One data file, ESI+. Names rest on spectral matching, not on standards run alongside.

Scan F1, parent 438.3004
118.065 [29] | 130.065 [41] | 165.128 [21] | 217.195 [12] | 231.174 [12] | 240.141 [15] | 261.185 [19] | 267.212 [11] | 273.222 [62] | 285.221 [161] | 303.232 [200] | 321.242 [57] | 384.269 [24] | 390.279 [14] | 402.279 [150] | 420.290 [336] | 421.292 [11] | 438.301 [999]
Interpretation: Likely formula C28H39NO3 ([M+H]+, ion C28H40NO3+). Likely class: Prenol lipids. Retention time: 552 s.
Peaks:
m/z 438.301 C28H40NO3+ precursor
m/z 420.290 C28H38NO2+ (H2O lost)
m/z 402.279 C28H36NO+ (2 H2O lost)
m/z 390.279 C27H36NO+ (CH4O2 lost)
m/z 384.269 C28H34N+ (3 H2O lost)
m/z 321.242 C20H33O3+ (C8H7N lost)
m/z 303.232 C20H31O2+ (C8H9NO lost)
m/z 285.221 C20H29O+ (C8H11NO2 lost)
m/z 273.222 C19H29O+ (C9H11NO2 lost)
m/z 261.185 C17H25O2+ (C11H15NO lost)
m/z 165.128 C11H17O+
m/z 130.065 C9H8N+
m/z 118.065 C8H8N+

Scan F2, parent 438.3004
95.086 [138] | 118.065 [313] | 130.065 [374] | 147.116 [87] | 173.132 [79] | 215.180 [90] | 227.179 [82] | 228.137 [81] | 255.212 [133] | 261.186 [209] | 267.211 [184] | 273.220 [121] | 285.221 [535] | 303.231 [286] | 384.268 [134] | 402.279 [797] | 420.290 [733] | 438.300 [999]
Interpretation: Likely formula C28H39NO3 ([M+H]+, ion C28H40NO3+). Retention time: 552 s.
Peaks:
m/z 438.300 C28H40NO3+ precursor
m/z 420.290 C28H38NO2+ (H2O lost)
m/z 402.279 C28H36NO+ (2 H2O lost)
m/z 384.268 C28H34N+ (3 H2O lost)
m/z 303.231 C20H31O2+ (C8H9NO lost)
m/z 285.221 C20H29O+ (C8H11NO2 lost)
m/z 273.220 C19H29O+ (C9H11NO2 lost)
m/z 267.211 C20H27+ (C8H13NO3 lost)
m/z 261.186 C17H25O2+ (C11H15NO lost)
m/z 228.137 C15H18NO+
m/z 227.179 C17H23+
m/z 173.132 C13H17+
m/z 147.116 C11H15+
m/z 130.065 C9H8N+
m/z 118.065 C8H8N+
m/z 95.086 C7H11+

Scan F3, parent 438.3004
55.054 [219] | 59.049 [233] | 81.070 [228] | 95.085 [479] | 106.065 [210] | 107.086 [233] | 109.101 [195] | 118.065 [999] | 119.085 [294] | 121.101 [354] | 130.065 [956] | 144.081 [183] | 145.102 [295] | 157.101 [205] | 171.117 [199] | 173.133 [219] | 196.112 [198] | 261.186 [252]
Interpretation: Likely formula C28H39NO3 ([M+H]+, ion C28H40NO3+). Retention time: 552 s.
Structure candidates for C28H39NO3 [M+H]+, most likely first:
Dihydroxyaflavinine, CC(CO)C1=C(c2c[nH]c3ccccc23)C2C(C)CC(O)C3(C)C(C)CCC(O)C23CC1: 0.18
something else: 0.82
Peaks:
m/z 261.186 C17H25O2+ (C11H15NO lost)
m/z 196.112 C14H14N+
m/z 173.133 C13H17+
m/z 171.117 C13H15+
m/z 157.101 C12H13+
m/z 145.102 C11H13+
m/z 144.081 C10H10N+
m/z 130.065 C9H8N+
m/z 121.101 C9H13+
m/z 119.085 C9H11+
m/z 118.065 C8H8N+
m/z 109.101 C8H13+
m/z 107.086 C8H11+
m/z 106.065 C7H8N+
m/z 95.085 C7H11+
m/z 81.070 C6H9+
m/z 59.049 C3H7O+
m/z 55.054 C4H7+

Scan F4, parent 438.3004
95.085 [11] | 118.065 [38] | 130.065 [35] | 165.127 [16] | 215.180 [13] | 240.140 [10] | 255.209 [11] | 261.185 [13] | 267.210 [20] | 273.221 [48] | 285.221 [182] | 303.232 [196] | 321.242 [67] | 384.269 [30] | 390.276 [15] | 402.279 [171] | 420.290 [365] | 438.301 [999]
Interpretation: Likely formula C28H39NO3 ([M+H]+, ion C28H40NO3+). Likely class: Prenol lipids. Retention time: 553 s.
Peaks:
m/z 438.301 C28H40NO3+ precursor
m/z 420.290 C28H38NO2+ (H2O lost)
m/z 402.279 C28H36NO+ (2 H2O lost)
m/z 384.269 C28H34N+ (3 H2O lost)
m/z 321.242 C20H33O3+ (C8H7N lost)
m/z 303.232 C20H31O2+ (C8H9NO lost)
m/z 285.221 C20H29O+ (C8H11NO2 lost)
m/z 273.221 C19H29O+ (C9H11NO2 lost)
m/z 267.210 C20H27+ (C8H13NO3 lost)
m/z 165.127 C11H17O+
m/z 130.065 C9H8N+
m/z 118.065 C8H8N+

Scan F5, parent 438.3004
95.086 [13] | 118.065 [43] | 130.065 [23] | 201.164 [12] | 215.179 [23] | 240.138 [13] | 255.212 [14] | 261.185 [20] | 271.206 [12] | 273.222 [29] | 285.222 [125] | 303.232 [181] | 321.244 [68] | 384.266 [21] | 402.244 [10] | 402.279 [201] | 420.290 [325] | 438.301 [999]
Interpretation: Likely formula C28H39NO3 ([M+H]+, ion C28H40NO3+). Likely class: Prenol lipids. Retention time: 555 s.
Peaks:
m/z 438.301 C28H40NO3+ precursor
m/z 420.290 C28H38NO2+ (H2O lost)
m/z 402.279 C28H36NO+ (2 H2O lost)
m/z 384.266 C28H34N+ (3 H2O lost)
m/z 321.244 C23H31N+•
m/z 303.232 C20H31O2+ (C8H9NO lost)
m/z 261.185 C17H25O2+ (C11H15NO lost)
m/z 240.138 C16H18NO+ (C12H22O2 lost)
m/z 215.179 C16H23+
m/z 130.065 C9H8N+
m/z 118.065 C8H8N+

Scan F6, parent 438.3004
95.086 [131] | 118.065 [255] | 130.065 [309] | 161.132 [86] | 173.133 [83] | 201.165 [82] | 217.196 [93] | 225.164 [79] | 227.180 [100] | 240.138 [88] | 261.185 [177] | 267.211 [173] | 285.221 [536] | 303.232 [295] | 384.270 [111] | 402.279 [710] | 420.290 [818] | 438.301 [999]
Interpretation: Likely formula C28H39NO3 ([M+H]+, ion C28H40NO3+). Retention time: 555 s.
Peaks:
m/z 438.301 C28H40NO3+ precursor
m/z 420.290 C28H38NO2+ (H2O lost)
m/z 402.279 C28H36NO+ (2 H2O lost)
m/z 303.232 C20H31O2+ (C8H9NO lost)
m/z 285.221 C20H29O+ (C8H11NO2 lost)
m/z 261.185 C17H25O2+ (C11H15NO lost)
m/z 240.138 C16H18NO+ (C12H22O2 lost)
m/z 227.180 C17H23+
m/z 225.164 C17H21+
m/z 173.133 C13H17+
m/z 161.132 C12H17+
m/z 130.065 C9H8N+
m/z 118.065 C8H8N+
m/z 95.086 C7H11+

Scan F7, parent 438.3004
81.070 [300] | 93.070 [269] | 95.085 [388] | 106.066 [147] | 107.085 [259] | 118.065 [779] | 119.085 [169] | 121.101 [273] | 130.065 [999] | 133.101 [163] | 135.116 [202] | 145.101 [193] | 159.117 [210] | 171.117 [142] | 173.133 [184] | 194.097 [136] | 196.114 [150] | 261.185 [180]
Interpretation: Likely formula C28H39NO3 ([M+H]+, ion C28H40NO3+). Retention time: 555 s.
Structure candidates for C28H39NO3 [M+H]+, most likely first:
Dihydroxyaflavinine, CC(CO)C1=C(c2c[nH]c3ccccc23)C2C(C)CC(O)C3(C)C(C)CCC(O)C23CC1: 0.18
something else: 0.82
Peaks:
m/z 261.185 C17H25O2+ (C11H15NO lost)
m/z 194.097 C14H12N+
m/z 173.133 C13H17+
m/z 171.117 C13H15+
m/z 159.117 C12H15+
m/z 145.101 C11H13+
m/z 135.116 C10H15+
m/z 133.101 C10H13+
m/z 130.065 C9H8N+
m/z 121.101 C9H13+
m/z 119.085 C9H11+
m/z 118.065 C8H8N+
m/z 107.085 C8H11+
m/z 106.066 C7H8N+
m/z 95.085 C7H11+
m/z 93.070 C7H9+
m/z 81.070 C6H9+

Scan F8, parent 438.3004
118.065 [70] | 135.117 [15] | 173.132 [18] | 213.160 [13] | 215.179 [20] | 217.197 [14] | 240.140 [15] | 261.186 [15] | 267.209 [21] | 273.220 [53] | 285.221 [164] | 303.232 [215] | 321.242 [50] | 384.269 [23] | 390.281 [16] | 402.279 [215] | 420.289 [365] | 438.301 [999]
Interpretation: Likely formula C28H39NO3 ([M+H]+, ion C28H40NO3+). Likely class: Prenol lipids. Retention time: 556 s.
Peaks:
m/z 438.301 C28H40NO3+ precursor
m/z 420.289 C28H38NO2+ (H2O lost)
m/z 402.279 C28H36NO+ (2 H2O lost)
m/z 384.269 C28H34N+ (3 H2O lost)
m/z 321.242 C20H33O3+ (C8H7N lost)
m/z 303.232 C20H31O2+ (C8H9NO lost)
m/z 285.221 C20H29O+ (C8H11NO2 lost)
m/z 273.220 C19H29O+ (C9H11NO2 lost)
m/z 215.179 C16H23+
m/z 173.132 C13H17+
m/z 135.117 C10H15+
m/z 118.065 C8H8N+

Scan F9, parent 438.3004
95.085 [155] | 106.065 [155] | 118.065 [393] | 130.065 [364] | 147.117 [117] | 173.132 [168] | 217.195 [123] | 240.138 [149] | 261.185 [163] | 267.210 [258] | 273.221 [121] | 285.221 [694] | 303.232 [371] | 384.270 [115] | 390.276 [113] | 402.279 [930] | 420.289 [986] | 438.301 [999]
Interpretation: Likely formula C28H39NO3 ([M+H]+, ion C28H40NO3+). Retention time: 556 s.
Peaks:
m/z 438.301 C28H40NO3+ precursor
m/z 420.289 C28H38NO2+ (H2O lost)
m/z 402.279 C28H36NO+ (2 H2O lost)
m/z 303.232 C20H31O2+ (C8H9NO lost)
m/z 285.221 C20H29O+ (C8H11NO2 lost)
m/z 273.221 C19H29O+ (C9H11NO2 lost)
m/z 267.210 C20H27+ (C8H13NO3 lost)
m/z 261.185 C17H25O2+ (C11H15NO lost)
m/z 240.138 C16H18NO+ (C12H22O2 lost)
m/z 217.195 C16H25+
m/z 173.132 C13H17+
m/z 147.117 C11H15+
m/z 130.065 C9H8N+
m/z 118.065 C8H8N+
m/z 106.065 C7H8N+
m/z 95.085 C7H11+

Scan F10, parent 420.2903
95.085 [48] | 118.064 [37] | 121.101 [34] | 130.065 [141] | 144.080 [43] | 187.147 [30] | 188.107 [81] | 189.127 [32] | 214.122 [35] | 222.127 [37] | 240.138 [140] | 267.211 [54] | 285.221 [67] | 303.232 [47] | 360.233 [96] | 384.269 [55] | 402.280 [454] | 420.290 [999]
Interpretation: The ion is C28H38NO2+. Retention time: 558 s.
Peaks:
m/z 420.290 C28H38NO2+ precursor
m/z 402.280 C28H36NO+ (H2O lost)
m/z 384.269 C28H34N+ (2 H2O lost)
m/z 360.233 C25H30NO+ (C3H8O lost)
m/z 303.232 C20H31O2+ (C8H7N lost)
m/z 285.221 C20H29O+ (C8H9NO lost)
m/z 267.211 C20H27+ (C8H11NO2 lost)
m/z 240.138 C16H18NO+ (C12H20O lost)
m/z 222.127 C16H16N+ (C12H22O2 lost)
m/z 214.122 C14H16NO+
m/z 189.127 C13H17O+
m/z 188.107 C12H14NO+
m/z 187.147 C14H19+
m/z 144.080 C10H10N+
m/z 130.065 C9H8N+
m/z 121.101 C9H13+
m/z 118.064 C8H8N+
m/z 95.085 C7H11+

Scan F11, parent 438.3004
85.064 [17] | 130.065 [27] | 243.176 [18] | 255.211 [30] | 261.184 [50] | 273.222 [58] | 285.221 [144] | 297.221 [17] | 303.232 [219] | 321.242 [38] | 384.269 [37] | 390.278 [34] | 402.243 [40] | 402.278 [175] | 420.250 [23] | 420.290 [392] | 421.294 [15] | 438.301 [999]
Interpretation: Likely formula C28H39NO3 ([M+H]+, ion C28H40NO3+). Likely class: Prenol lipids. Retention time: 559 s.
Peaks:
m/z 438.301 C28H40NO3+ precursor
m/z 420.290 C28H38NO2+ (H2O lost)
m/z 402.278 C28H36NO+ (2 H2O lost)
m/z 390.278 C27H36NO+ (CH4O2 lost)
m/z 384.269 C28H34N+ (3 H2O lost)
m/z 321.242 C20H33O3+ (C8H7N lost)
m/z 303.232 C20H31O2+ (C8H9NO lost)
m/z 297.221 C21H29O+ (C7H11NO2 lost)
m/z 285.221 C20H29O+ (C8H11NO2 lost)
m/z 261.184 C17H25O2+ (C11H15NO lost)
m/z 255.211 C19H27+ (C9H13NO3 lost)
m/z 130.065 C9H8N+
m/z 85.064 C5H9O+

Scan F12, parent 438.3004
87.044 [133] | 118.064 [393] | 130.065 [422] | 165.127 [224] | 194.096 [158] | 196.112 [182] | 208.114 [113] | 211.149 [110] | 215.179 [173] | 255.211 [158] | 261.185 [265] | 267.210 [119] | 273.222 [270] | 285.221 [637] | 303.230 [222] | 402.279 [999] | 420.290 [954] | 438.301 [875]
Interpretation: Likely formula C28H39NO3 ([M+H]+, ion C28H40NO3+). Retention time: 559 s.
Peaks:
m/z 438.301 C28H40NO3+ precursor
m/z 420.290 C28H38NO2+ (H2O lost)
m/z 402.279 C28H36NO+ (2 H2O lost)
m/z 303.230 C20H31O2+ (C8H9NO lost)
m/z 285.221 C20H29O+ (C8H11NO2 lost)
m/z 267.210 C20H27+ (C8H13NO3 lost)
m/z 261.185 C17H25O2+ (C11H15NO lost)
m/z 255.211 C19H27+ (C9H13NO3 lost)
m/z 215.179 C16H23+
m/z 211.149 C16H19+
m/z 196.112 C14H14N+
m/z 194.096 C14H12N+
m/z 165.127 C11H17O+
m/z 130.065 C9H8N+
m/z 118.064 C8H8N+
m/z 87.044 C4H7O2+

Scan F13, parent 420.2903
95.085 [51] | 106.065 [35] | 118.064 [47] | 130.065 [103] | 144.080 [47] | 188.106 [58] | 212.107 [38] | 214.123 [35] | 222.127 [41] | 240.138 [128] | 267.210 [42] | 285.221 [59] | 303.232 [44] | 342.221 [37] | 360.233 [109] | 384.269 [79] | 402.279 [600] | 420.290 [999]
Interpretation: The ion is C28H38NO2+. Retention time: 560 s.
Peaks:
m/z 420.290 C28H38NO2+ precursor
m/z 402.279 C28H36NO+ (H2O lost)
m/z 384.269 C28H34N+ (2 H2O lost)
m/z 360.233 C25H30NO+ (C3H8O lost)
m/z 342.221 C25H28N+ (C3H10O2 lost)
m/z 303.232 C20H31O2+ (C8H7N lost)
m/z 285.221 C20H29O+ (C8H9NO lost)
m/z 267.210 C20H27+ (C8H11NO2 lost)
m/z 240.138 C16H18NO+ (C12H20O lost)
m/z 222.127 C16H16N+ (C12H22O2 lost)
m/z 214.123 C14H16NO+
m/z 212.107 C14H14NO+
m/z 188.106 C12H14NO+
m/z 144.080 C10H10N+
m/z 130.065 C9H8N+
m/z 118.064 C8H8N+
m/z 106.065 C7H8N+
m/z 95.085 C7H11+

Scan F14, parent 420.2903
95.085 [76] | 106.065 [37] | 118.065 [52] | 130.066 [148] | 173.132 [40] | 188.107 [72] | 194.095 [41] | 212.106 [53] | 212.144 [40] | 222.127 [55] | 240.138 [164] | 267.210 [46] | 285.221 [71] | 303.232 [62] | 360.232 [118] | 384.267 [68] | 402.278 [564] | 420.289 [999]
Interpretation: The ion is C28H38NO2+. Retention time: 561 s.
Peaks:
m/z 420.289 C28H38NO2+ precursor
m/z 402.278 C28H36NO+ (H2O lost)
m/z 384.267 C28H34N+ (2 H2O lost)
m/z 360.232 C25H30NO+ (C3H8O lost)
m/z 303.232 C20H31O2+ (C8H7N lost)
m/z 285.221 C20H29O+ (C8H9NO lost)
m/z 267.210 C20H27+ (C8H11NO2 lost)
m/z 240.138 C16H18NO+ (C12H20O lost)
m/z 222.127 C16H16N+ (C12H22O2 lost)
m/z 212.144 C15H18N+
m/z 212.106 C14H14NO+
m/z 194.095 C14H12N+
m/z 188.107 C12H14NO+
m/z 173.132 C13H17+
m/z 130.066 C9H8N+
m/z 118.065 C8H8N+
m/z 106.065 C7H8N+
m/z 95.085 C7H11+

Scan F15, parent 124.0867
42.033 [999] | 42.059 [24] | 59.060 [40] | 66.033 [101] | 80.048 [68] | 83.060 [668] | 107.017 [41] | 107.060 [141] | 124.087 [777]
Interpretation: The ion is C6H10N3+. Retention time: 563 s.
Peaks:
m/z 124.087 C6H10N3+ precursor
m/z 107.060 C6H7N2+ (NH3 lost)
m/z 83.060 C4H7N2+ (C2H3N lost)
m/z 80.048 C5H6N+ (CH4N2 lost)
m/z 66.033 C4H4N+ (C2H6N2 lost)
m/z 59.060 C2H7N2+ (C4H3N lost)
m/z 42.033 C2H4N+ (C4H6N2 lost)

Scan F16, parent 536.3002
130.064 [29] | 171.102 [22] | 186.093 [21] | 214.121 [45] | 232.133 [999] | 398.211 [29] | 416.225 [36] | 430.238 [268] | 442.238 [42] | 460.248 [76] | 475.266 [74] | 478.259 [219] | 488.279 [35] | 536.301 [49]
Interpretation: No confident match or formula. Retention time: 568 s.

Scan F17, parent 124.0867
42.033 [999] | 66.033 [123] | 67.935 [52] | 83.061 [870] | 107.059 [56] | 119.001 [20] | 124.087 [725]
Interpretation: The ion is C6H10N3+. Retention time: 570 s.
Peaks:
m/z 124.087 C6H10N3+ precursor
m/z 83.061 C4H7N2+ (C2H3N lost)
m/z 66.033 C4H4N+ (C2H6N2 lost)
m/z 42.033 C2H4N+ (C4H6N2 lost)

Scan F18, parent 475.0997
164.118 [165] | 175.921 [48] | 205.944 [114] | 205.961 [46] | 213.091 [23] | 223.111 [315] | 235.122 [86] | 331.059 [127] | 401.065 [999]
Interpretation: No confident match or formula. Retention time: 571 s.

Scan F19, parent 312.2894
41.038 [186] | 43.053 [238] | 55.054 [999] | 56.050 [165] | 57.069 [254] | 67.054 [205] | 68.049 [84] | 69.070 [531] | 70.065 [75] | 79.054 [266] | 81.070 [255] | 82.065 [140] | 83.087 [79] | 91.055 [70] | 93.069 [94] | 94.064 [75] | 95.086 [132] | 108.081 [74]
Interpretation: Likely formula C19H37NO2 ([M+H]+, ion C19H38NO2+). Retention time: 572 s.
Peaks:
m/z 108.081 C7H10N+
m/z 95.086 C7H11+
m/z 93.069 C7H9+
m/z 91.055 C7H7+
m/z 82.065 C5H8N+
m/z 81.070 C6H9+
m/z 79.054 C6H7+
m/z 70.065 C4H8N+
m/z 69.070 C5H9+
m/z 68.049 C4H6N+
m/z 67.054 C5H7+
m/z 57.069 C4H9+
m/z 56.050 C3H6N+
m/z 55.054 C4H7+
m/z 41.038 C3H5+

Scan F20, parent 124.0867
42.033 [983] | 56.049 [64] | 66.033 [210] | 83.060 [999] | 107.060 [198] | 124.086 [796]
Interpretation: The ion is C6H10N3+. Retention time: 573 s.
Peaks:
m/z 124.086 C6H10N3+ precursor
m/z 107.060 C6H7N2+ (NH3 lost)
m/z 83.060 C4H7N2+ (C2H3N lost)
m/z 66.033 C4H4N+ (C2H6N2 lost)
m/z 56.049 C3H6N+ (C3H4N2 lost)
m/z 42.033 C2H4N+ (C4H6N2 lost)

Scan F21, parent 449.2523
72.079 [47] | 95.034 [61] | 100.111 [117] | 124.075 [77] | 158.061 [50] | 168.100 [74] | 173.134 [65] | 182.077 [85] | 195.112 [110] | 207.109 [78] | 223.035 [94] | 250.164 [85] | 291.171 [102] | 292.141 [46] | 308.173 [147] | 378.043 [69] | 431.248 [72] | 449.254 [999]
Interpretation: No annotation. Retention time: 573 s.

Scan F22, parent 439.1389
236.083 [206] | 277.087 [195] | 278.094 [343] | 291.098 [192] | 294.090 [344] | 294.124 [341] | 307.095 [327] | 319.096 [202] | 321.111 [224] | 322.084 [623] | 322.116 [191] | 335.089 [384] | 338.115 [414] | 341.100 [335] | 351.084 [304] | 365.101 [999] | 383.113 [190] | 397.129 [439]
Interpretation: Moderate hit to Kotanin, COc1cc(C)c2c(OC)cc(=O)oc2c1-c1c(OC)cc(C)c2c(OC)cc(=O)oc12; C24H22O8 as [M+H]+. The formula is firmer than the structure. Compound class: Phenylpropanoids and polyketides > Coumarins and derivatives. Retention time: 577 s.
Peaks:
m/z 397.129 C22H21O7+ (C2H2O lost)
m/z 383.113 C21H19O7+ (C3H4O lost)
m/z 365.101 C21H17O6+ (C3H6O2 lost)
m/z 351.084 C20H15O6+ (C4H8O2 lost)
m/z 341.100 C19H17O6+ (C5H6O2 lost)
m/z 338.115 C20H18O5+•
m/z 322.084 C19H14O5+•
m/z 321.111 C20H17O4+ (C4H6O4 lost)
m/z 319.096 C20H15O4+ (C4H8O4 lost)
m/z 307.095 C19H15O4+ (C5H8O4 lost)
m/z 294.124 C19H18O3+•
m/z 278.094 C18H14O3+•
m/z 236.083 C16H12O2+•

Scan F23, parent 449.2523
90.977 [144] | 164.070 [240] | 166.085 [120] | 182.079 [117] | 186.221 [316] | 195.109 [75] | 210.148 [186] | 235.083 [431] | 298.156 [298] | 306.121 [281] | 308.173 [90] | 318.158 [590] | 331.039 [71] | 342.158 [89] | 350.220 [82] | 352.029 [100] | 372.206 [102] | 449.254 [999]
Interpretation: Unknown. Retention time: 579 s.

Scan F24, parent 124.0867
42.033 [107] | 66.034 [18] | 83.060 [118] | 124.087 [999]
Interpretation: The ion is C6H10N3+. Retention time: 579 s.
Peaks:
m/z 124.087 C6H10N3+ precursor
m/z 83.060 C4H7N2+ (C2H3N lost)
m/z 66.034 C4H4N+ (C2H6N2 lost)
m/z 42.033 C2H4N+ (C4H6N2 lost)

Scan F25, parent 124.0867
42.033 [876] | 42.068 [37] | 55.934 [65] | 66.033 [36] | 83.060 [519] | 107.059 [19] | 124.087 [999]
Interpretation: The ion is C6H10N3+. Retention time: 579 s.
Peaks:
m/z 124.087 C6H10N3+ precursor
m/z 83.060 C4H7N2+ (C2H3N lost)
m/z 66.033 C4H4N+ (C2H6N2 lost)
m/z 42.033 C2H4N+ (C4H6N2 lost)

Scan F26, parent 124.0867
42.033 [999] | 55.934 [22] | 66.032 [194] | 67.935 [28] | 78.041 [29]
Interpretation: Likely formula C6H9N3 ([M+H]+, ion C6H10N3+). Retention time: 579 s.
Structure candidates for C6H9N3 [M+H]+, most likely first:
2,4,6-trimethyl-1,3,5-triazine, Cc1nc(C)nc(C)n1: 0.18
2-amino-4,6-dimethylpyrimidine, Cc1cc(C)nc(N)n1: 0.05
Cyanomethine, Cc1cc(N)nc(C)n1: 0.04
something else: 0.73
Peaks:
m/z 42.033 C2H4N+ (C4H6N2 lost)

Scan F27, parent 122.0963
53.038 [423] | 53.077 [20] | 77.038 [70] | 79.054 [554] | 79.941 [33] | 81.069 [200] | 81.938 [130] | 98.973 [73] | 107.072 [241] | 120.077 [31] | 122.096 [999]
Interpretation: The ion is C8H12N+. Likely class: Pyridines and derivatives. Retention time: 582 s.
Peaks:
m/z 122.096 C8H12N+ precursor
m/z 107.072 C7H9N+•
m/z 81.069 C6H9+ (C2H3N lost)
m/z 79.054 C6H7+ (C2H5N lost)
m/z 77.038 C6H5+ (C2H7N lost)
m/z 53.038 C4H5+ (C4H7N lost)

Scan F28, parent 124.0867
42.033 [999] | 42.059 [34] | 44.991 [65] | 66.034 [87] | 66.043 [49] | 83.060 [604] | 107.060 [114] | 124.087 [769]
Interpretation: The ion is C6H10N3+. Retention time: 582 s.
Peaks:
m/z 124.087 C6H10N3+ precursor
m/z 107.060 C6H7N2+ (NH3 lost)
m/z 83.060 C4H7N2+ (C2H3N lost)
m/z 66.034 C4H4N+ (C2H6N2 lost)
m/z 42.033 C2H4N+ (C4H6N2 lost)

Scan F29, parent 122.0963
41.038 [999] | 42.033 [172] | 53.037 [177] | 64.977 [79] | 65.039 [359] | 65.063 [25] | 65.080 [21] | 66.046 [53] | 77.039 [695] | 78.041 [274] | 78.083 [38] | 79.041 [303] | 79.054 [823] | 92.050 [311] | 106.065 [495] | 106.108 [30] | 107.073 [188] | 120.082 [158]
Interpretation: Likely formula C8H11N ([M+H]+, ion C8H12N+). Likely class: Pyridines and derivatives. Retention time: 583 s.
Structure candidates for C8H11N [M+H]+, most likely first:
2,4,6-Trimethylpyridine, Cc1cc(C)nc(C)c1: 0.28
2,3,6-trimethylpyridine, Cc1ccc(C)c(C)n1: 0.06
2,3,5-Trimethylpyridine, Cc1cnc(C)c(C)c1: 0.04
something else: 0.62
Peaks:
m/z 107.073 C7H9N+•
m/z 106.065 C7H8N+ (CH4 lost)
m/z 92.050 C6H6N+ (C2H6 lost)
m/z 79.054 C6H7+ (C2H5N lost)
m/z 79.041 C5H5N+•
m/z 77.039 C6H5+ (C2H7N lost)
m/z 65.039 C5H5+ (C3H7N lost)
m/z 41.038 C3H5+ (C5H7N lost)

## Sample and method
Source: Aspergillus section Flavi
Mass spectrometer: Agilent Quadrupole Time-of-Flight LC/MS
Time: 7 days
Extract: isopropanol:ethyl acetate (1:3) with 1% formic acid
Medium: Czapek yeast agar (CYA)
Material: agar culture plugs
Study: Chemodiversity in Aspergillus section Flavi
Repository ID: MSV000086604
